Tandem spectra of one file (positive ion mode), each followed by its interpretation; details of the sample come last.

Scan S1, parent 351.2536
315.2319 100 <C21H31O2+ (loss of 2 H2O)>; 297.2201 82 <C21H29O+ (loss of 3 H2O)>; 269.1899 71 <C19H25O+ (loss of C2H10O3)>; 147.1169 62 <C11H15+>; 333.2427 60 <C21H33O3+ (loss of H2O)>; 107.0856 53 <C8H11+>; 351.2538 48 <precursor>; 133.1012 46 <C10H13+>
121.1012 41 <C9H13+>; 159.1170 39 <C12H15+ (loss of C9H20O4)>
Interpretation: Best ion formula, uncertain: C21H35O4+. Observed at 3.4 min.
Candidates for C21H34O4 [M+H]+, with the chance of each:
  3alpha,20alpha,21-Trihydroxy-5beta-pregnane-11-one, CC12CC(=O)C3C(CCC4CC(O)CCC43C)C1CCC2C(O)CO, p=0.12
  Pregnanetriolone, CC(O)C1(O)CCC2C3CCC4CC(O)CCC4(C)C3C(=O)CC21C, p=0.06
  something else, p=0.82

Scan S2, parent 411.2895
157.1014 100 <C12H13+>; 411.2880 92 <precursor>; 81.0702 43 <C6H9+>; 159.1170 33 <C12H15+>; 371.1830 31; 95.0856 27 <C7H11+>; 109.1012 25 <C8H13+>; 107.0856 23 <C8H11+>
147.1172 20 <C11H15+>; 145.1015 20 <C11H13+>
Interpretation: The ion is C27H39O3+. Observed at 3.4 min.

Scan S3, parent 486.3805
415.3212 100 <C27H43O3+ (loss of H9NO3)>; 397.3107 99 <C27H41O2+ (loss of H11NO4)>; 379.3000 76; 416.3248 32; 109.1013 30 <C8H13+>; 398.3140 29; 380.3033 25; 253.1955 21 <C19H25+>
81.0701 17 <C6H9+>; 159.1169 17 <C12H15+>
Interpretation: C27H52NO6+; most likely C27H48O6 as [M+NH4]+. No structure assigned. Likely class: Steroids and steroid derivatives. Observed at 3.4 min.

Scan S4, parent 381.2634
327.2320 100 <C22H31O2+ (loss of 3 H2O)>; 253.1952 57; 328.2354 26; 159.1172 25 <C12H15+>; 254.1993 17; 345.2429 15 <C22H33O3+ (loss of 2 H2O)>; 173.1328 15 <C13H17+>; 161.1328 14 <C12H17+>
147.1170 13 <C11H15+>; 309.2211 13 <C22H29O+ (loss of H8O4)>
Interpretation: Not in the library, but it fragments like Muricholic acid (CC(CCC(=O)O)C1CCC2C3C(O)C(O)C4CC(O)CCC4(C)C3CCC12C) offset by -28.0313 = -C2H4. Formula C22H36O5, [M+H]+. Treat the relationship as a lead only. Observed at 3.4 min.

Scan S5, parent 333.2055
333.2059 100 <precursor>; 269.1899 99 <C19H25O+ (loss of CH2O2 + H2O)>; 315.1952 37 <C20H27O3+ (loss of H2O)>; 175.1119 36 <C12H15O+ (loss of C8H14O3)>; 251.1798 31 <C19H23+ (loss of CH6O4)>; 147.1169 28 <C11H15+ (loss of C9H14O4)>; 315.2319 28; 95.0856 24 <C7H11+>
145.1013 23 <C11H13+ (loss of C9H16O4)>; 270.1934 23
Interpretation: The ion is C20H29O4+. Likely class: Prenol lipids. Observed at 3.4 min.

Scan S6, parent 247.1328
229.1225 100 <C15H17O2+ (loss of H2O)>; 247.1329 75 <precursor>; 187.1119 60 <C13H15O+ (loss of C2H4O2)>; 99.0442 59 <C5H7O2+ (loss of C10H12O)>; 201.1275 45 <C14H17O+ (loss of CH2O2)>; 185.0962 26 <C13H13O+ (loss of C2H6O2)>; 159.1170 25 <C12H15+ (loss of C3H4O3)>; 133.0649 19 <C9H9O+ (loss of C6H10O2)>
230.1259 18; 119.0856 17 <C9H11+ (loss of C6H8O3)>
Interpretation: The ion is C15H19O3+. Observed at 3.4 min.

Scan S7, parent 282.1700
247.1331 100 <C15H19O3+ (loss of H2O + NH3)>; 229.1226 24 <C15H17O2+ (loss of 2 H2O + NH3)>; 248.1364 18; 99.0442 14 <C5H7O2+ (loss of C10H17NO2)>; 187.1120 8 <C13H15O+ (loss of C2H9NO3)>; 201.1276 6 <C14H17O+ (loss of CH7NO3)>; 230.1260 4; 119.0857 4
237.1644 3; 185.0963 3
Interpretation: C15H24NO4+; most likely C15H20O4 as [M+NH4]+. No structure assigned. Observed at 3.4 min.

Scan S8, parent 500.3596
411.2898 100 <C27H39O3+ (loss of H11NO4)>; 429.3001 71 <C27H41O4+ (loss of H9NO3)>; 412.2927 30; 430.3033 21; 157.1014 18 <C12H13+>; 81.0701 16 <C6H9+>; 159.1170 16 <C12H15+>; 95.0856 13 <C7H11+>
145.1013 11 <C11H13+>; 253.1968 11 <C19H25+>
Interpretation: C27H50NO7+; most likely C27H46O7 as [M+NH4]+. No structure assigned. Likely class: Steroids and steroid derivatives. Observed at 3.4 min.

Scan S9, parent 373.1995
373.1989 100 <precursor>; 269.1898 21 <C19H25O+ (loss of CH5NaO4)>; 333.2056 10; 333.2427 9; 355.1894 8 <C20H28NaO4+ (loss of H2O)>; 175.1119 8 <C12H15O+ (loss of C8H15NaO4)>; 315.1952 8; 355.2621 6
251.1798 6 <C19H23+ (loss of CH7NaO5)>; 330.2063 5
Interpretation: C20H30NaO5+; most likely C20H30O5 as [M+Na]+. No structure assigned. Observed at 3.4 min.

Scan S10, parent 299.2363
299.2368 100 <precursor>; 281.2262 68 <C21H29+ (loss of H2O)>; 145.1014 52 <C11H13+ (loss of C10H18O)>; 253.1587 30; 253.1954 28 <C19H25+ (loss of C2H6O)>; 121.1013 27 <C9H13+ (loss of C12H18O)>; 95.0857 27 <C7H11+>; 147.1171 24 <C11H15+ (loss of C10H16O)>
109.1013 23 <C8H13+ (loss of C13H18O)>; 81.0702 22 <C6H9+>
Interpretation: The ion is C21H31O+. Likely class: Steroids and steroid derivatives. Observed at 3.4 min.
Candidates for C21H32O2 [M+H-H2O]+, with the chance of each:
  5beta-pregnan-3,20-dione, CC(=O)C1CCC2C3CCC4CC(=O)CCC4(C)C3CCC12C, p=0.29
  C=C1CCC2C3CCC4CC(C)(O)CCC4(C=O)C3CCC12C, p=0.04
  something else, p=0.67

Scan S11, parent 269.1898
269.1899 100 <precursor>; 251.1795 20 <C19H23+ (loss of H2O)>; 175.1119 16 <C12H15O+ (loss of C7H10)>; 189.1276 8 <C13H17O+ (loss of C6H8)>; 195.1169 7 <C15H15+ (loss of C4H10O)>; 209.1328 7 <C16H17+ (loss of C3H8O)>; 95.0856 7 <C7H11+ (loss of C12H14O)>; 181.1013 6 <C14H13+ (loss of C5H12O)>
213.1276 5 <C15H17O+ (loss of C4H8)>; 252.1830 5
Interpretation: The ion is C19H25O+. Observed at 3.4 min.

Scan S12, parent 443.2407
443.2407 100 <precursor>; 425.2292 23 <C24H34NaO5+ (loss of H2O)>; 168.1021 10; 403.2450 8; 426.2333 7; 389.2712 5; 353.2482 5; 81.0700 5 <C6H9+>
109.1011 5 <C8H13+>; 371.2585 5
Interpretation: C24H36NaO6+; most likely C24H36O6 as [M+Na]+. No structure assigned. Observed at 3.4 min.

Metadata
Source: Rattus norvegicus
Mass spectrometer: Q Exactive
Sample metadata: material: feces
Title: ONR RatStudy
Tags: Sleep Deprivation
